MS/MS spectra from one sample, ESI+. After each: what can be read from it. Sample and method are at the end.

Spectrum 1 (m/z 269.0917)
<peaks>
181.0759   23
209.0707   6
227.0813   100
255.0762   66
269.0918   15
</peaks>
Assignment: Ion C15H13N2O3+, likely [M+H]+ of C15H12N2O3; structure open. Class: Harmala alkaloids. Confidence 1.00. RT = 11.1 min.
Peak formulas, by exact mass: 181.0759: C12H9N2+ loss of C3H4O3 | 209.0707: C13H9N2O+ loss of C2H4O2 | 227.0813: C13H11N2O2+ loss of C2H2O | 255.0762: C14H11N2O3+ loss of CH2 | 269.0918: precursor
Candidates for C15H12N2O3 [M+H]+, with the chance of each: 0.25 COC(=O)c1cc2c([nH]c3ccccc32)c(C(C)=O)n1 | 0.05 COC(=O)c1cc2c([nH]c3ccccc32)c(C=CO)n1 (in silico) | 0.05 COC(=O)c1nc(C=O)c2[nH]c3ccccc3c2c1C | 0.65 none of these

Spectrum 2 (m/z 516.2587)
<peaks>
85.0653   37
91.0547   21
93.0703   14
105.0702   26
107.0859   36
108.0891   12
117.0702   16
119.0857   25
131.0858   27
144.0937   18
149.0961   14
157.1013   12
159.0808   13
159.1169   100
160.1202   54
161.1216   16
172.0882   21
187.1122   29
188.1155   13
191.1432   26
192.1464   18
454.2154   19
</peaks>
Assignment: The ion is C28H38NO8+. Confidence 0.94. RT = 10.3 min.
Peak formulas, by exact mass: 85.0653: C5H9O+ | 91.0547: C7H7+ | 93.0703: C7H9+ | 105.0702: C8H9+ | 107.0859: C8H11+ | 117.0702: C9H9+ | 119.0857: C9H11+ | 131.0858: C10H11+ | 144.0937: C11H12+• | 149.0961: C10H13O+ | 157.1013: C12H13+ | 159.0808: C11H11O+ | 159.1169: C12H15+ | 172.0882: C12H12O+• | 187.1122: C13H15O+ | 191.1432: C13H19O+

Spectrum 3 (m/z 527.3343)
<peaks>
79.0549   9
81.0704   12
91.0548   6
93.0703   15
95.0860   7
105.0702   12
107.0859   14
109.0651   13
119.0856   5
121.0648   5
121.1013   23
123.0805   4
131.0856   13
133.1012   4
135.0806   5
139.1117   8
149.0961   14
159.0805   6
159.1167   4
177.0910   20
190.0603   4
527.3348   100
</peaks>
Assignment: Best ion formula, uncertain: C30H48NaO6+. Confidence 0.83. RT = 11.5 min.
Peak formulas, by exact mass: 79.0549: C6H7+ | 81.0704: C6H9+ | 91.0548: C7H7+ | 93.0703: C7H9+ | 95.0860: C7H11+ | 105.0702: C8H9+ | 107.0859: C8H11+ | 109.0651: C7H9O+ | 119.0856: C9H11+ | 121.0648: C8H9O+ | 121.1013: C9H13+ | 123.0805: C8H11O+ | 131.0856: C10H11+ | 133.1012: C10H13+ | 135.0806: C9H11O+ | 139.1117: C9H15O+ | 149.0961: C10H13O+ | 159.0805: C11H11O+ | 159.1167: C12H15+ | 177.0910: C11H13O2+ | 190.0603: C9H11NaO3+• | 527.3348: precursor

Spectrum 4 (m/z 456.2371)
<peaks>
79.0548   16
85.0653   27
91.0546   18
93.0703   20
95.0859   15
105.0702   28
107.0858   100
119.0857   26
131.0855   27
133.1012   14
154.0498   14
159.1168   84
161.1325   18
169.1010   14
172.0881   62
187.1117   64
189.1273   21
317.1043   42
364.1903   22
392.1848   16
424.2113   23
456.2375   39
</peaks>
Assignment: The ion is C26H34NO6+. Confidence 0.97. RT = 10.4 min.
Peak formulas, by exact mass: 79.0548: C6H7+ | 85.0653: C5H9O+ | 91.0546: C7H7+ | 93.0703: C7H9+ | 95.0859: C7H11+ | 105.0702: C8H9+ | 107.0858: C8H11+ | 119.0857: C9H11+ | 131.0855: C10H11+ | 133.1012: C10H13+ | 154.0498: C7H8NO3+ | 159.1168: C12H15+ | 161.1325: C12H17+ | 169.1010: C13H13+ | 172.0881: C12H12O+• | 187.1117: C13H15O+ | 189.1273: C13H17O+ | 364.1903: C23H26NO3+ loss of C3H8O3 | 392.1848: C24H26NO4+ loss of C2H8O2 | 424.2113: C25H30NO5+ loss of CH4O | 456.2375: precursor

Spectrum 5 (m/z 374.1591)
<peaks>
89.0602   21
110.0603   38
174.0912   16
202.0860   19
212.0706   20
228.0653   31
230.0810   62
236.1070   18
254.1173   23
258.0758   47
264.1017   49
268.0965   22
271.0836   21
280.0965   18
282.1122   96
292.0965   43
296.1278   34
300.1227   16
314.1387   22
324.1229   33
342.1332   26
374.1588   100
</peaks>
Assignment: Ion C20H24NO6+, likely [M+H]+ of C20H23NO6; structure open. Confidence 0.95. RT = 11.2 min.
Peak formulas, by exact mass: 89.0602: C4H9O2+ | 110.0603: C6H8NO+ | 174.0912: C11H12NO+ | 202.0860: C12H12NO2+ | 212.0706: C13H10NO2+ | 228.0653: C13H10NO3+ | 230.0810: C13H12NO3+ | 236.1070: C16H14NO+ | 254.1173: C16H16NO2+ | 258.0758: C14H12NO4+ | 264.1017: C17H14NO2+ | 268.0965: C16H14NO3+ | 271.0836: C15H13NO4+• | 280.0965: C17H14NO3+ loss of C3H10O3 | 282.1122: C17H16NO3+ loss of C3H8O3 | 292.0965: C18H14NO3+ loss of C2H10O3 | 296.1278: C18H18NO3+ loss of C2H6O3 | 300.1227: C17H18NO4+ loss of C3H6O2 | 314.1387: C18H20NO4+ loss of C2H4O2 | 324.1229: C19H18NO4+ loss of CH6O2 | 342.1332: C19H20NO5+ loss of CH4O | 374.1588: precursor

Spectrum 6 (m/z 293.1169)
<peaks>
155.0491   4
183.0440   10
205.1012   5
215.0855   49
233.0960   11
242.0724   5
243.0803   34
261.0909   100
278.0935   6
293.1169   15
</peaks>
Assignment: The ion is C19H17O3+. Confidence 1.00. RT = 10.9 min.
Peak formulas, by exact mass: 155.0491: C11H7O+ | 183.0440: C12H7O2+ | 205.1012: C16H13+ loss of C3H4O3 | 215.0855: C17H11+ loss of C2H6O3 | 233.0960: C17H13O+ loss of C2H4O2 | 243.0803: C18H11O+ loss of CH6O2 | 261.0909: C18H13O2+ loss of CH4O | 293.1169: precursor

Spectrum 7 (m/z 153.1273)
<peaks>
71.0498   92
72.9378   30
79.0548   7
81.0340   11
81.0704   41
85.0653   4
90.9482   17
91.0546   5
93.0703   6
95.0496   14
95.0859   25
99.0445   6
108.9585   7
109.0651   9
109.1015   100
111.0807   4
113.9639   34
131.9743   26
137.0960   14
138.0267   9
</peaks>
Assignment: The ion is C10H17O+. Confidence 1.00. RT = 10.6 min.
Peak formulas, by exact mass: 71.0498: C4H7O+ loss of C6H10 | 79.0548: C6H7+ loss of C4H10O | 81.0340: C5H5O+ loss of C5H12 | 81.0704: C6H9+ loss of C4H8O | 85.0653: C5H9O+ loss of C5H8 | 91.0546: C7H7+ loss of C3H10O | 93.0703: C7H9+ loss of C3H8O | 95.0496: C6H7O+ loss of C4H10 | 95.0859: C7H11+ loss of C3H6O | 109.0651: C7H9O+ loss of C3H8 | 109.1015: C8H13+ loss of C2H4O | 111.0807: C7H11O+ loss of C3H6 | 137.0960: C9H13O+ loss of CH4

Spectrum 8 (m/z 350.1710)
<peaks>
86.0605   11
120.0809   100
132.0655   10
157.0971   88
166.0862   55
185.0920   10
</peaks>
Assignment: Ion C17H24N3O5+, likely [M+H]+ of C17H23N3O5; structure open. Class: Carboxylic acids and derivatives. Confidence 0.73. RT = 10.7 min.
Peak formulas, by exact mass: 86.0605: C4H8NO+ | 120.0809: C8H10N+ | 132.0655: C5H10NO3+ | 157.0971: C7H13N2O2+ | 166.0862: C9H12NO2+ | 185.0920: C8H13N2O3+

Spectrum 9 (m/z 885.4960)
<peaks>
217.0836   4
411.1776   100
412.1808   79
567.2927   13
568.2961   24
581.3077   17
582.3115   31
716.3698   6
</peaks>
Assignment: No confident match or formula. RT = 11.5 min

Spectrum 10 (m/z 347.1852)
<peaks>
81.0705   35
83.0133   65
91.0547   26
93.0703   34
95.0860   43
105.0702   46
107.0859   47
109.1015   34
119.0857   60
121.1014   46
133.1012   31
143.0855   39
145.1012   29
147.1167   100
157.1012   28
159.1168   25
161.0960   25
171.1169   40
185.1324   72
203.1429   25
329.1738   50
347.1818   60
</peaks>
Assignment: Unknown. RT = 10.9 min

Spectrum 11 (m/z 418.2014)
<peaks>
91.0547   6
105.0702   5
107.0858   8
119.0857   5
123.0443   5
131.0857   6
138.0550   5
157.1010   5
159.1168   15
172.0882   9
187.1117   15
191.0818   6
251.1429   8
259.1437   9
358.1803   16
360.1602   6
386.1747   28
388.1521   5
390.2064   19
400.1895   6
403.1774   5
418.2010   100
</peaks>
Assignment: Best ion formula, uncertain: C26H28NO4+. Confidence 0.68. RT = 11.3 min.
Peak formulas, by exact mass: 91.0547: C7H7+ | 105.0702: C8H9+ | 107.0858: C8H11+ | 119.0857: C9H11+ | 123.0443: C7H7O2+ | 131.0857: C10H11+ | 138.0550: C7H8NO2+ | 157.1010: C12H13+ | 159.1168: C12H15+ | 172.0882: C12H12O+• | 187.1117: C13H15O+ | 251.1429: C18H19O+ | 358.1803: C24H24NO2+ loss of C2H4O2 | 360.1602: C23H22NO3+ loss of C3H6O | 386.1747: C25H24NO3+ loss of CH4O | 390.2064: C25H28NO3+ loss of CO | 403.1774: C25H25NO4+• | 418.2010: precursor

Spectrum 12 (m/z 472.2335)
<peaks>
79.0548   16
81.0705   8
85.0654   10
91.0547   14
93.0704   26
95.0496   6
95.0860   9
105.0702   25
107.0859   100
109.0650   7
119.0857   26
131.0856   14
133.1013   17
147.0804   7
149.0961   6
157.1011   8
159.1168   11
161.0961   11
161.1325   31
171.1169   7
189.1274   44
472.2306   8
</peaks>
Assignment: The ion is C26H34NO7+. Confidence 0.94. RT = 10.3 min.
Peak formulas, by exact mass: 79.0548: C6H7+ | 81.0705: C6H9+ | 85.0654: C5H9O+ | 91.0547: C7H7+ | 93.0704: C7H9+ | 95.0496: C6H7O+ | 95.0860: C7H11+ | 105.0702: C8H9+ | 107.0859: C8H11+ | 109.0650: C7H9O+ | 119.0857: C9H11+ | 131.0856: C10H11+ | 133.1013: C10H13+ | 147.0804: C10H11O+ | 149.0961: C10H13O+ | 157.1011: C12H13+ | 159.1168: C12H15+ | 161.0961: C11H13O+ | 161.1325: C12H17+ | 171.1169: C13H15+ | 189.1274: C13H17O+ | 472.2306: precursor

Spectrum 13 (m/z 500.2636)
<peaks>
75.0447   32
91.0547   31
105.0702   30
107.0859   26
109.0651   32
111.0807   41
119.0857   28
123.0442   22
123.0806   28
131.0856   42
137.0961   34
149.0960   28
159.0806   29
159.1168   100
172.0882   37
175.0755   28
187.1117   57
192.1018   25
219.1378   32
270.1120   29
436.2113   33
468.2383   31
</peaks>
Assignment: The ion is C28H38NO7+. Confidence 0.97. RT = 11.2 min.
Peak formulas, by exact mass: 75.0447: C3H7O2+ | 91.0547: C7H7+ | 105.0702: C8H9+ | 107.0859: C8H11+ | 109.0651: C7H9O+ | 111.0807: C7H11O+ | 119.0857: C9H11+ | 123.0442: C7H7O2+ | 123.0806: C8H11O+ | 131.0856: C10H11+ | 137.0961: C9H13O+ | 149.0960: C10H13O+ | 159.0806: C11H11O+ | 159.1168: C12H15+ | 172.0882: C12H12O+• | 175.0755: C11H11O2+ | 187.1117: C13H15O+ | 192.1018: C11H14NO2+ | 219.1378: C14H19O2+ | 270.1120: C16H16NO3+ | 436.2113: C26H30NO5+ loss of C2H8O2 | 468.2383: C27H34NO6+ loss of CH4O

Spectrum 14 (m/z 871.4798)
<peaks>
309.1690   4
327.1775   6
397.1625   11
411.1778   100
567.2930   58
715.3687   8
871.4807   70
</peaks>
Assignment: Ion C46H72NaO14+, likely [M+Na]+ of C46H72O14; structure open. Class: Macrolides and analogues. Confidence 0.95. RT = 11.3 min.
Peak formulas, by exact mass: 309.1690: C17H25O5+ | 327.1775: C15H28NaO6+ | 397.1625: C21H26NaO6+ | 411.1778: C22H28NaO6+ | 567.2930: C31H44NaO8+ | 871.4807: precursor
Candidates for C46H72O14 [M+Na]+, with the chance of each: 0.11 CC(O)C(C)C=CC(=O)C(C)C(O)C(C)C1OC(=O)C=CC=CC(C)C(C(C)C(O)C(C)C2(O)CC(OC3CC(O)C(O)C(C)O3)C(C)C(C)O2)OC(=O)C=CC=CC1C (in silico) | 0.89 none of these

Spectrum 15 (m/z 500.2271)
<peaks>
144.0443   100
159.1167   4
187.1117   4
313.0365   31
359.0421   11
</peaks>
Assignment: Unassigned. RT = 10.4 min

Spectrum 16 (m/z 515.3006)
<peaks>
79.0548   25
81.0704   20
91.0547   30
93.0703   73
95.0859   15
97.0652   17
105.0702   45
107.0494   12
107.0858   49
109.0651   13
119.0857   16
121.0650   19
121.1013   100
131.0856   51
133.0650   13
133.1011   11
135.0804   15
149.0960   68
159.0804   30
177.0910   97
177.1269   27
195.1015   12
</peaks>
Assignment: The ion is C30H43O7+. Confidence 1.00. RT = 11.5 min.
Peak formulas, by exact mass: 79.0548: C6H7+ | 81.0704: C6H9+ | 91.0547: C7H7+ | 93.0703: C7H9+ | 95.0859: C7H11+ | 97.0652: C6H9O+ | 105.0702: C8H9+ | 107.0494: C7H7O+ | 107.0858: C8H11+ | 109.0651: C7H9O+ | 119.0857: C9H11+ | 121.0650: C8H9O+ | 121.1013: C9H13+ | 131.0856: C10H11+ | 133.0650: C9H9O+ | 133.1011: C10H13+ | 135.0804: C9H11O+ | 149.0960: C10H13O+ | 159.0804: C11H11O+ | 177.0910: C11H13O2+ | 177.1269: C12H17O+ | 195.1015: C11H15O3+

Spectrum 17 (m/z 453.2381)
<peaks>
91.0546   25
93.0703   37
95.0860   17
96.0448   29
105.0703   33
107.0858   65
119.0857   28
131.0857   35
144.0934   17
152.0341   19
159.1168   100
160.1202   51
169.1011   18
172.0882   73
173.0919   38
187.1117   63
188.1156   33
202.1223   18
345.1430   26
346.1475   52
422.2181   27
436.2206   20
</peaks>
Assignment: The ion is C26H33N2O5+. Confidence 0.92. RT = 10.5 min.
Peak formulas, by exact mass: 91.0546: C7H7+ | 93.0703: C7H9+ | 95.0860: C7H11+ | 96.0448: C5H6NO+ | 105.0703: C8H9+ | 107.0858: C8H11+ | 119.0857: C9H11+ | 131.0857: C10H11+ | 144.0934: C11H12+• | 152.0341: C7H6NO3+ | 159.1168: C12H15+ | 169.1011: C13H13+ | 172.0882: C12H12O+• | 173.0919: C7H13N2O3+ | 187.1117: C13H15O+ | 202.1223: C13H16NO+

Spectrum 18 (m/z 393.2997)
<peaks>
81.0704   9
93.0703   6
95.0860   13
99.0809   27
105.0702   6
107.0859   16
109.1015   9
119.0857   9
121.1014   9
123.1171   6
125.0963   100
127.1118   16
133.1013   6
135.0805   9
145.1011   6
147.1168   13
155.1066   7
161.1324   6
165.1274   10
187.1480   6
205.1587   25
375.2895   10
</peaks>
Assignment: The ion is C24H41O4+. Confidence 0.99. RT = 10.9 min.
Peak formulas, by exact mass: 81.0704: C6H9+ | 93.0703: C7H9+ | 95.0860: C7H11+ | 99.0809: C6H11O+ | 105.0702: C8H9+ | 107.0859: C8H11+ | 109.1015: C8H13+ | 119.0857: C9H11+ | 121.1014: C9H13+ | 123.1171: C9H15+ | 125.0963: C8H13O+ | 127.1118: C8H15O+ | 133.1013: C10H13+ | 135.0805: C9H11O+ | 145.1011: C11H13+ | 147.1168: C11H15+ | 155.1066: C9H15O2+ | 161.1324: C12H17+ | 165.1274: C11H17O+ | 187.1480: C14H19+ | 205.1587: C14H21O+ | 375.2895: C24H39O3+ loss of H2O

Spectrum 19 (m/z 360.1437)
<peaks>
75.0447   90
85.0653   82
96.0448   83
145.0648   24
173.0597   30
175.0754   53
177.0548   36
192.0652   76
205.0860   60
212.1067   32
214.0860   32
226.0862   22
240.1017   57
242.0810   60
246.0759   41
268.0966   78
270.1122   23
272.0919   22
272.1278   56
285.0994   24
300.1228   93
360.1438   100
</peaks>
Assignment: The ion is C19H22NO6+. Confidence 0.98. RT = 11.2 min.
Peak formulas, by exact mass: 75.0447: C3H7O2+ | 85.0653: C5H9O+ | 96.0448: C5H6NO+ | 145.0648: C10H9O+ | 173.0597: C11H9O2+ | 175.0754: C11H11O2+ | 177.0548: C10H9O3+ | 192.0652: C10H10NO3+ | 205.0860: C12H13O3+ | 212.1067: C14H14NO+ | 214.0860: C13H12NO2+ | 226.0862: C14H12NO2+ | 240.1017: C15H14NO2+ | 242.0810: C14H12NO3+ | 246.0759: C13H12NO4+ | 268.0966: C16H14NO3+ loss of C3H8O3 | 270.1122: C16H16NO3+ loss of C3H6O3 | 272.0919: C15H14NO4+ loss of C4H8O2 | 272.1278: C16H18NO3+ loss of C3H4O3 | 285.0994: C16H15NO4+• | 300.1228: C17H18NO4+ loss of C2H4O2 | 360.1438: precursor

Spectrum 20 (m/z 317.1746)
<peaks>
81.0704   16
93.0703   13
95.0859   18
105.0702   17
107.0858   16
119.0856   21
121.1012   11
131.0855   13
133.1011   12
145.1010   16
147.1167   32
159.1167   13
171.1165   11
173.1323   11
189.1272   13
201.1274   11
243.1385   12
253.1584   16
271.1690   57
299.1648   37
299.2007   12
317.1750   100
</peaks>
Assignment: The ion is C19H25O4+. Confidence 0.99. RT = 10.6 min.
Peak formulas, by exact mass: 81.0704: C6H9+ | 93.0703: C7H9+ | 95.0859: C7H11+ | 105.0702: C8H9+ | 107.0858: C8H11+ | 119.0856: C9H11+ | 121.1012: C9H13+ | 131.0855: C10H11+ | 133.1011: C10H13+ | 145.1010: C11H13+ | 147.1167: C11H15+ | 159.1167: C12H15+ | 171.1165: C13H15+ | 173.1323: C13H17+ | 189.1272: C13H17O+ | 201.1274: C14H17O+ | 243.1385: C16H19O2+ loss of C3H6O2 | 253.1584: C18H21O+ loss of CH2O2 + H2O | 271.1690: C18H23O2+ loss of CH2O2 | 299.1648: C19H23O3+ loss of H2O | 317.1750: precursor

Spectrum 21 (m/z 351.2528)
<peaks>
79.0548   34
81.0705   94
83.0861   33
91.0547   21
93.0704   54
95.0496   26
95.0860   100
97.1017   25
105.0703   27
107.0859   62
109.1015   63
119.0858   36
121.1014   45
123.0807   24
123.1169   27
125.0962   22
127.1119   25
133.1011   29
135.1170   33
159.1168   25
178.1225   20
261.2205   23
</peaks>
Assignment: The ion is C21H35O4+. Confidence 1.00. RT = 10.9 min.
Peak formulas, by exact mass: 79.0548: C6H7+ | 81.0705: C6H9+ | 83.0861: C6H11+ | 91.0547: C7H7+ | 93.0704: C7H9+ | 95.0496: C6H7O+ | 95.0860: C7H11+ | 97.1017: C7H13+ | 105.0703: C8H9+ | 107.0859: C8H11+ | 109.1015: C8H13+ | 119.0858: C9H11+ | 121.1014: C9H13+ | 123.0807: C8H11O+ | 123.1169: C9H15+ | 125.0962: C8H13O+ | 127.1119: C8H15O+ | 133.1011: C10H13+ | 135.1170: C10H15+ | 159.1168: C12H15+

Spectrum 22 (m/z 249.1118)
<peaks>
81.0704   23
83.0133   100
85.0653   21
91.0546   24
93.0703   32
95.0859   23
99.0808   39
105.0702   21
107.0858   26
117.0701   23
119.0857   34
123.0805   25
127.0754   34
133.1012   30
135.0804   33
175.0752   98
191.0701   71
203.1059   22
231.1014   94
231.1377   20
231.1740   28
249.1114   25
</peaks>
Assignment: The ion is C14H17O4+. Confidence 0.99. RT = 10.3 min.
Peak formulas, by exact mass: 81.0704: C6H9+ | 83.0133: C4H3O2+ | 85.0653: C5H9O+ | 91.0546: C7H7+ | 93.0703: C7H9+ | 95.0859: C7H11+ | 99.0808: C6H11O+ | 105.0702: C8H9+ | 107.0858: C8H11+ | 117.0701: C9H9+ | 119.0857: C9H11+ | 123.0805: C8H11O+ | 127.0754: C7H11O2+ | 133.1012: C10H13+ | 135.0804: C9H11O+ | 175.0752: C11H11O2+ loss of C3H6O2 | 191.0701: C11H11O3+ loss of C3H6O | 203.1059: C13H15O2+ loss of CH2O2 | 231.1014: C14H15O3+ loss of H2O | 249.1114: precursor

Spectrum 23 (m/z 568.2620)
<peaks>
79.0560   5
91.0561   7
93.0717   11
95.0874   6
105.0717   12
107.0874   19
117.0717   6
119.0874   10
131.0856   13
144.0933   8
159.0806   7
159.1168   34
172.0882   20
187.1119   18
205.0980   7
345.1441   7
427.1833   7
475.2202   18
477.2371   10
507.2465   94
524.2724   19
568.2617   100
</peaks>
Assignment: Ion C28H39N3NaO8+, likely [M+Na]+ of C28H39N3O8; structure open. Confidence 0.90. RT = 10.4 min.
Peak formulas, by exact mass: 131.0856: C10H11+ | 159.0806: C11H11O+ | 159.1168: C12H15+ | 172.0882: C12H12O+• | 187.1119: C13H15O+ | 345.1441: C18H21N2O5+ | 427.1833: C21H28N2NaO6+ | 475.2202: C26H32N2NaO5+ loss of C2H7NO3 | 477.2371: C26H34N2NaO5+ loss of C2H5NO3 | 507.2465: C27H36N2NaO6+ loss of CH3NO2 | 524.2724: C27H39N3NaO6+ loss of CO2 | 568.2617: precursor
Candidates for C28H39N3O8 [M+Na]+, with the chance of each: 0.15 COC1C=CC=C(C)C(=O)NC2=CC(=O)C(N)=C(CC(C)CC(OC)C(O)C(C)C=C(C)C1OC(N)=O)C2=O | 0.85 none of these

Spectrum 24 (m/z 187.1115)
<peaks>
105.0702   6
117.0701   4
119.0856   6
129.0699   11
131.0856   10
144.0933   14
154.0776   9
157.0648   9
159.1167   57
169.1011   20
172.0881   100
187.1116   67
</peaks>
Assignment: The ion is C13H15O+. Confidence 0.98. RT = 11.2 min.
Peak formulas, by exact mass: 105.0702: C8H9+ loss of C5H6O | 117.0701: C9H9+ loss of C4H6O | 119.0856: C9H11+ loss of C4H4O | 129.0699: C10H9+ loss of C3H6O | 131.0856: C10H11+ loss of C3H4O | 144.0933: C11H12+• | 157.0648: C11H9O+ loss of C2H6 | 159.1167: C12H15+ loss of CO | 169.1011: C13H13+ loss of H2O | 172.0881: C12H12O+• | 187.1116: precursor

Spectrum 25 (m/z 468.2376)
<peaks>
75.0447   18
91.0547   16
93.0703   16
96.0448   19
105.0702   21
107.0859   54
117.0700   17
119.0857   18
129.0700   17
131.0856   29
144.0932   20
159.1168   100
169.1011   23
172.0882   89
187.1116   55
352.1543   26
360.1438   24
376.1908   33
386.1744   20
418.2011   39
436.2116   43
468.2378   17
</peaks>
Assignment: The ion is C27H34NO6+. Confidence 0.99. RT = 11.2 min.
Peak formulas, by exact mass: 75.0447: C3H7O2+ | 91.0547: C7H7+ | 93.0703: C7H9+ | 96.0448: C5H6NO+ | 105.0702: C8H9+ | 107.0859: C8H11+ | 117.0700: C9H9+ | 119.0857: C9H11+ | 129.0700: C10H9+ | 131.0856: C10H11+ | 144.0932: C11H12+• | 159.1168: C12H15+ | 169.1011: C13H13+ | 172.0882: C12H12O+• | 187.1116: C13H15O+ | 352.1543: C21H22NO4+ | 360.1438: C19H22NO6+ | 376.1908: C24H26NO3+ loss of C3H8O3 | 386.1744: C25H24NO3+ loss of C2H10O3 | 418.2011: C26H28NO4+ loss of CH6O2 | 436.2116: C26H30NO5+ loss of CH4O | 468.2378: precursor
Candidates for C27H37NO8 [M+H-2H2O]+, with the chance of each: 0.16 COC1CCC=C(C)C(=O)NC2=CC(=O)C(=O)C(=C2O)C2OC(C(C)C=C(C)C1O)C(OC)CC2C | 0.84 none of these

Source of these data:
Organism listed for the study: Streptomyces
MS platform: Q Exactive
This injection: genotype: wild type; extract: methanol; medium: MYM
Dataset: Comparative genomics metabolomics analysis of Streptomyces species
Tags: Clavulanic acid, Streptomyces, Microbial metabolomics
